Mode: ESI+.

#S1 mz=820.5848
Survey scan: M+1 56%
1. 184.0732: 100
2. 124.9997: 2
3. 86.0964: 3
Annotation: C47H83NO8P+; most likely C47H82NO8P as [M+H]+. No structure assigned. Likely class: Glycerophospholipids. Estimated probability 0.96. RT = 10.5 min Energy setting: 30.
Fragment ions: 184.0732 C5H15NO4P+

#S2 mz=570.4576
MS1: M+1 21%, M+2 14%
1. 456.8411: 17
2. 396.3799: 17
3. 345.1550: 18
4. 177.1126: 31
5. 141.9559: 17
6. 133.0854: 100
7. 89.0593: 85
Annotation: C29H64NO9+; most likely C29H60O9 as [M+NH4]+. No structure assigned. Likely class: Organooxygen compounds. Estimated probability 0.91. RT = 10.5 min Energy setting: 30.
Fragment ions: 89.0593 C4H9O2+; 133.0854 C6H13O3+; 177.1126 C8H17O4+
Possible structures for C29H60O9 [M+NH4]+ (probability): CCCCCCCCCCCC(C)OCCOCCOCCOCCOCCOCCOCCOCCO (0.26); CCCCCCCCCCCCCOCCOCCOCCOCCOCCOCCOCCOCCO (0.14); CCCCCCCCCCC(CC)OCCOCCOCCOCCOCCOCCOCCOCCO (in silico) (0.04); CCCCCCC(CCCCCC)OCCOCCOCCOCCOCCOCCOCCOCCO (in silico) (0.03); none of these (0.53)

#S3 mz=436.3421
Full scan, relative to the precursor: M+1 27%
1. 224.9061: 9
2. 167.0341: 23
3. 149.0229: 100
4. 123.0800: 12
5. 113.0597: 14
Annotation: Composition C26H46NO4+; not identified further. Likely class: Benzene and substituted derivatives. Estimated probability 0.98. RT = 10.5 min Energy setting: 30.
Fragment ions: 113.0597 C6H9O2+; 123.0800 C8H11O+; 149.0229 C8H5O3+; 167.0341 C8H7O4+
Possible structures for C26H42O4 [M+NH4]+ (probability): Dinonyl phthalate, CCCCCCCCCOC(=O)c1ccccc1C(=O)OCCCCCCCCC (0.09); 2-octadecoxycarbonylbenzoic acid, CCCCCCCCCCCCCCCCCCOC(=O)c1ccccc1C(=O)O (0.04); none of these (0.87)

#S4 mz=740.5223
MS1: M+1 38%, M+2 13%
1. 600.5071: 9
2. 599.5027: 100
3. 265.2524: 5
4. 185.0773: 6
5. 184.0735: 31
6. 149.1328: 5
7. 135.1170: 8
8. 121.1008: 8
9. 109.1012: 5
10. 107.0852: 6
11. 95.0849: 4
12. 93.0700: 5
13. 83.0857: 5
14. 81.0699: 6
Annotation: Composition C41H75NO8P+; not identified further. Estimated probability 1.00. RT = 10.5 min Energy setting: 30.
Fragment ions: 81.0699 C6H9+; 83.0857 C6H11+; 93.0700 C7H9+; 95.0849 C7H11+; 107.0852 C8H11+; 109.1012 C8H13+; 121.1008 C9H13+; 135.1170 C10H15+; 149.1328 C11H17+; 184.0735 C5H15NO4P+; 265.2524 C18H33O+; 599.5027 C39H67O4+

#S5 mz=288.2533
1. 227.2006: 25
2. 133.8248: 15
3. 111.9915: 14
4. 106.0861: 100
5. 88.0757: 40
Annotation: Lauryl diethanolamide, CCCCCCCCCCCC(=O)N(CCO)CCO or a close isomer (C16H33NO3, [M+H]+). Estimated probability 0.98. RT = 10.5 min Energy setting: 30.
Fragment ions: 88.0757 C4H10NO+; 106.0861 C4H12NO2+; 227.2006 C14H27O2+ (C2H7NO lost)
Possible structures for C16H33NO3 [M+H]+ (probability): Lauryl diethanolamide, CCCCCCCCCCCC(=O)N(CCO)CCO (0.16); none of these (0.84)

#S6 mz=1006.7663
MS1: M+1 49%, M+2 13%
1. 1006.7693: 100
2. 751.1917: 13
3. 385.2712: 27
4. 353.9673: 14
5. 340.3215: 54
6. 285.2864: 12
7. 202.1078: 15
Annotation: Unassigned. RT = 10.5 min Energy setting: 30.

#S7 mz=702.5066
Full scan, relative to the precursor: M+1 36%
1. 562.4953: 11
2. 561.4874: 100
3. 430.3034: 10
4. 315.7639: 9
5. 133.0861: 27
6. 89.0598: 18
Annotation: [M+H]+ of PE 33:2, C38H72NO8P (rule-based lipid annotation). RT = 10.5 min Energy setting: 30.
Fragment ions: 561.4874 C36H65O4+; 562.4953 C32H69NO4P+

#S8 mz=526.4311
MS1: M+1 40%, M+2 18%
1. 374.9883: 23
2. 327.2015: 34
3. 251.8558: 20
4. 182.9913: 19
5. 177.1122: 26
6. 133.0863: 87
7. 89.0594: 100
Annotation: C27H60NO8+; most likely C27H56O8 as [M+NH4]+. No structure assigned. Estimated probability 0.96. RT = 10.5 min Energy setting: 30.
Fragment ions: 327.2015 C14H31O8+
Possible structures for C27H56O8 [M+NH4]+ (probability): CCCCCCCCCCCCCOCCOCCOCCOCCOCCOCCOCCO (0.19); CCCCCCCCCCCC(C)OCCOCCOCCOCCOCCOCCOCCO (in silico) (0.10); none of these (0.71)

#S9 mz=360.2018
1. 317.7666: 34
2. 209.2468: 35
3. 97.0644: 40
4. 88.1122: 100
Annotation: Composition C17H30NO7+; not identified further. Another ion of the same compound would help confirm this. Estimated probability 0.92. RT = 10.5 min Energy setting: 30.
Fragment ions: 88.1122 C5H14N+; 97.0644 C6H9O+

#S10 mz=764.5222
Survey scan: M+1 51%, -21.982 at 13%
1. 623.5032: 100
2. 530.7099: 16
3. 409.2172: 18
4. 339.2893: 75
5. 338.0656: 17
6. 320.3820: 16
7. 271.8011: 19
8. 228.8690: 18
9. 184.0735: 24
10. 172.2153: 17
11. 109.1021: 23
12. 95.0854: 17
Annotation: Composition C43H75NO8P+; not identified further. Likely class: Glycerophospholipids. Estimated probability 1.00. RT = 10.5 min Energy setting: 30.
Fragment ions: 95.0854 C7H11+; 184.0735 C5H15NO4P+; 339.2893 C21H39O3+; 623.5032 C41H67O4+

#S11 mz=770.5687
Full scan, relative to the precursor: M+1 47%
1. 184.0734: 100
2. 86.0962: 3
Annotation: C43H81NO8P+; most likely C43H80NO8P as [M+H]+. No structure assigned. Likely class: Glycerophospholipids. Estimated probability 0.98. RT = 10.5 min Energy setting: 30.
Fragment ions: 184.0734 C5H15NO4P+

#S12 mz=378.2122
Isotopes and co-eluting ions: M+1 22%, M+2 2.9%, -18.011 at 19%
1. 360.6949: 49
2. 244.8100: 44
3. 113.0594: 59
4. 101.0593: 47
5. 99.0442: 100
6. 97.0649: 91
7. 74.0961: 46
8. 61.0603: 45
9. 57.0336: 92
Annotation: Composition C17H32NO8+; not identified further. Estimated probability 0.98. RT = 10.5 min Energy setting: 30.
Fragment ions: 57.0336 C3H5O+; 97.0649 C6H9O+; 99.0442 C5H7O2+; 101.0593 C5H9O2+; 113.0594 C6H9O2+

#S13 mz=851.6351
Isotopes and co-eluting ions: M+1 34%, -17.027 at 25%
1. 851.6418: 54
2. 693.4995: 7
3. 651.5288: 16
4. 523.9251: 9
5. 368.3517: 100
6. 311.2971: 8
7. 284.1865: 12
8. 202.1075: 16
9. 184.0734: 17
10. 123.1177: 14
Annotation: Not annotated. RT = 10.5 min Energy setting: 30.

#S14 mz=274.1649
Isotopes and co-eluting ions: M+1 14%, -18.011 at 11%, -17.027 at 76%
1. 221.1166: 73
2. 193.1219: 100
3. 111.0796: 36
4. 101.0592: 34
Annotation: Composition C13H24NO5+; not identified further. Estimated probability 0.93. RT = 10.5 min Energy setting: 30.
Fragment ions: 101.0592 C5H9O2+; 111.0796 C7H11O+; 193.1219 C12H17O2+ (CH7NO3 lost); 221.1166 C13H17O3+ (2 H2O + NH3 lost)

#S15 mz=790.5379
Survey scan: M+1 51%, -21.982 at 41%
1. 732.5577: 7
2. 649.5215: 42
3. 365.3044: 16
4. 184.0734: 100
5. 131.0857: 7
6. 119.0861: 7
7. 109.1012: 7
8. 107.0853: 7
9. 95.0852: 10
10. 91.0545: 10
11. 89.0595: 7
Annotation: Composition C45H77NO8P+; not identified further. Likely class: Glycerophospholipids. Estimated probability 0.99. RT = 10.5 min Energy setting: 30.
Fragment ions: 91.0545 C7H7+; 95.0852 C7H11+; 107.0853 C8H11+; 109.1012 C8H13+; 119.0861 C9H11+; 131.0857 C10H11+; 184.0734 C5H15NO4P+; 365.3044 C23H41O3+

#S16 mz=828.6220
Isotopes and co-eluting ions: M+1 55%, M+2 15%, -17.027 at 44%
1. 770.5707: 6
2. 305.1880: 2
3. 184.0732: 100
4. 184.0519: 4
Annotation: Unassigned. RT = 10.5 min Energy setting: 30.

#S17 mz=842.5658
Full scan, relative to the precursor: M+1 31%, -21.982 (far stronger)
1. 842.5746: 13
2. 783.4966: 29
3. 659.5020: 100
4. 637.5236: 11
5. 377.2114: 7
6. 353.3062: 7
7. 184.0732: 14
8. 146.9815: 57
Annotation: C47H82NNaO8P+; most likely C47H82NO8P as [M+Na]+. No structure assigned. Likely class: Glycerophospholipids. Estimated probability 0.97. RT = 10.6 min Energy setting: 30.
Fragment ions: 146.9815 C2H5NaO4P+; 377.2114 C25H29O3+; 659.5020 C44H67O4+; 842.5746 C47H82NNaO8P+ (precursor)

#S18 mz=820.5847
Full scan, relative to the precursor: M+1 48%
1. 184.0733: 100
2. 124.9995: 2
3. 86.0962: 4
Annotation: C47H83NO8P+; most likely C47H82NO8P as [M+H]+. No structure assigned. Likely class: Glycerophospholipids. Estimated probability 0.96. RT = 10.6 min Energy setting: 30.
Fragment ions: 184.0733 C5H15NO4P+

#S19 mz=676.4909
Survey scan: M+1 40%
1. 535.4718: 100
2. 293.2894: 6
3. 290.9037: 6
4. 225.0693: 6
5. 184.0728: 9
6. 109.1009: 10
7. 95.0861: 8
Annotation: Composition C36H71NO8P+; not identified further. Likely class: Glycerophospholipids. Estimated probability 1.00. RT = 10.6 min Energy setting: 30.
Fragment ions: 95.0861 C7H11+; 109.1009 C8H13+; 184.0728 C5H15NO4P+; 535.4718 C34H63O4+

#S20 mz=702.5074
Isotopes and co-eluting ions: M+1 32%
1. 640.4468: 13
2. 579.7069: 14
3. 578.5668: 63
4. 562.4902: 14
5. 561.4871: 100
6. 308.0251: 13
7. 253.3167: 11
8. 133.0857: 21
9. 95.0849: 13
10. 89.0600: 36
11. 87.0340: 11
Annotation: phosphatidylethanolamine; PE 33:2; C38H72NO8P; [M+H]+. RT = 10.6 min Energy setting: 30.
Fragment ions: 95.0849 C7H11+; 561.4871 C36H65O4+; 640.4468 C36H65O7P+•

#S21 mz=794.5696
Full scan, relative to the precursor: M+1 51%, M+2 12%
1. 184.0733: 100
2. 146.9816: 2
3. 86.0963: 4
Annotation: C45H81NO8P+; most likely C45H80NO8P as [M+H]+. No structure assigned. Likely class: Glycerophospholipids. Estimated probability 1.00. RT = 10.6 min Energy setting: 30.
Fragment ions: 184.0733 C5H15NO4P+

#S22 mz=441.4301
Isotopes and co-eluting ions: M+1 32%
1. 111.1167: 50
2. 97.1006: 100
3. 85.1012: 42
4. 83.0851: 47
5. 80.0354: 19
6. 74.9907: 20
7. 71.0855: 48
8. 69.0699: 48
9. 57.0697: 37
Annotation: Composition C28H57O3+; not identified further. Estimated probability 0.97. RT = 10.6 min Energy setting: 30.
Fragment ions: 57.0697 C4H9+; 69.0699 C5H9+; 71.0855 C5H11+; 83.0851 C6H11+; 85.1012 C6H13+; 97.1006 C7H13+; 111.1167 C8H15+

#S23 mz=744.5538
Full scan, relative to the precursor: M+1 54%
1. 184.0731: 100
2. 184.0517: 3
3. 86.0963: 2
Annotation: Composition C41H79NO8P+; not identified further. Likely class: Glycerophospholipids. Estimated probability 0.90. RT = 10.6 min Energy setting: 30.
Fragment ions: 184.0731 C5H15NO4P+

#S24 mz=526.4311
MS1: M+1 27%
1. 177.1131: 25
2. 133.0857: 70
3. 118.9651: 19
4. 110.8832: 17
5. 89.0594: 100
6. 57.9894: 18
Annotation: C27H60NO8+; most likely C27H56O8 as [M+NH4]+. No structure assigned. Estimated probability 0.93. RT = 10.6 min Energy setting: 30.
Possible structures for C27H56O8 [M+NH4]+ (probability): CCCCCCCCCCCCCOCCOCCOCCOCCOCCOCCOCCO (0.19); CCCCCCCCCCCC(C)OCCOCCOCCOCCOCCOCCOCCO (in silico) (0.10); none of these (0.71)

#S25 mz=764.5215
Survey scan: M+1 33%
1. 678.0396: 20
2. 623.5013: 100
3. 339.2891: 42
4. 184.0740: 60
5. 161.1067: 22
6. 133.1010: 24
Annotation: Composition C43H75NO8P+; not identified further. Estimated probability 0.99. RT = 10.7 min Energy setting: 30.
Fragment ions: 133.1010 C10H13+; 339.2891 C21H39O3+; 623.5013 C41H67O4+

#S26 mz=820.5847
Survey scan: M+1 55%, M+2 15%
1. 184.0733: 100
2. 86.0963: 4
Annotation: C47H83NO8P+; most likely C47H82NO8P as [M+H]+. No structure assigned. Estimated probability 0.96. RT = 10.7 min Energy setting: 30.
Fragment ions: 184.0733 C5H15NO4P+

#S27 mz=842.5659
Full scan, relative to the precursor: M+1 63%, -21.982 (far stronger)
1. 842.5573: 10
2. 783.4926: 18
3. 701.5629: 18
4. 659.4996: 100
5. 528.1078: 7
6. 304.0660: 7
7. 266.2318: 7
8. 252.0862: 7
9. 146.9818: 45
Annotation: C47H82NNaO8P+; most likely C47H82NO8P as [M+Na]+. No structure assigned. Likely class: Glycerophospholipids. Estimated probability 0.93. RT = 10.7 min Energy setting: 30.
Fragment ions: 146.9818 C2H5NaO4P+; 252.0862 C12H14NO5+; 701.5629 C44H78O4P+; 783.4926 C44H73NaO8P+ (C3H9N lost); 842.5573 C47H82NNaO8P+ (precursor)

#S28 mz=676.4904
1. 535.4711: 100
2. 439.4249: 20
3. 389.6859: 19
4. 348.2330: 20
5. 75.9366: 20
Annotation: Level 3: PE 31:1 | C36H70NO8P | [M+H]+. Sum composition; the individual chains are not resolved. RT = 10.7 min Energy setting: 30.
Fragment ions: 535.4711 C34H63O4+

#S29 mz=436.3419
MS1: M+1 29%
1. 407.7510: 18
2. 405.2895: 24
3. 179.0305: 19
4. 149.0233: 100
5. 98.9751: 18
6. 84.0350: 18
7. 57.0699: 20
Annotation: Composition C26H46NO4+; not identified further. Likely class: Benzene and substituted derivatives. Estimated probability 0.99. RT = 10.7 min Energy setting: 30.
Fragment ions: 57.0699 C4H9+; 149.0233 C8H5O3+
Possible structures for C26H42O4 [M+NH4]+ (probability): Diisononyl phthalate, CC(C)CCCCCCOC(=O)c1ccccc1C(=O)OCCCCCCC(C)C (0.30); bis(2-ethylheptyl) benzene-1,2-dicarboxylate, CCCCCC(CC)COC(=O)c1ccccc1C(=O)OCC(CC)CCCCC (0.05); Dinonyl phthalate, CCCCCCCCCOC(=O)c1ccccc1C(=O)OCCCCCCCCC (0.05); Octyl decyl phthalate, CCCCCCCCCCOC(=O)c1ccccc1C(=O)OCCCCCCCC (0.04); none of these (0.56)

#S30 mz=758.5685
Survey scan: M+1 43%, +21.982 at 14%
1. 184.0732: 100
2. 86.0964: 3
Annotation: Lipid PC 34:2 (C42H80NO8P, [M+H]+); chains and positions are not fixed. Estimated probability 0.99. RT = 10.7 min Energy setting: 30.
Fragment ions: 184.0732 C5H15NO4P+

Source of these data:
Species: Caenorhabditis elegans
Mass spectrometer: Thermo Orbitrap ID-X Tribrid
Run details: medium: NGM plates with OP50, 51 mM NaCl; method: positive mode lipidomics, C18; genotype: osm-8(dr170) mutant; material: whole worms (day 1 adults); time: day 1 adult; sample source: C.Elegans tissue
Study: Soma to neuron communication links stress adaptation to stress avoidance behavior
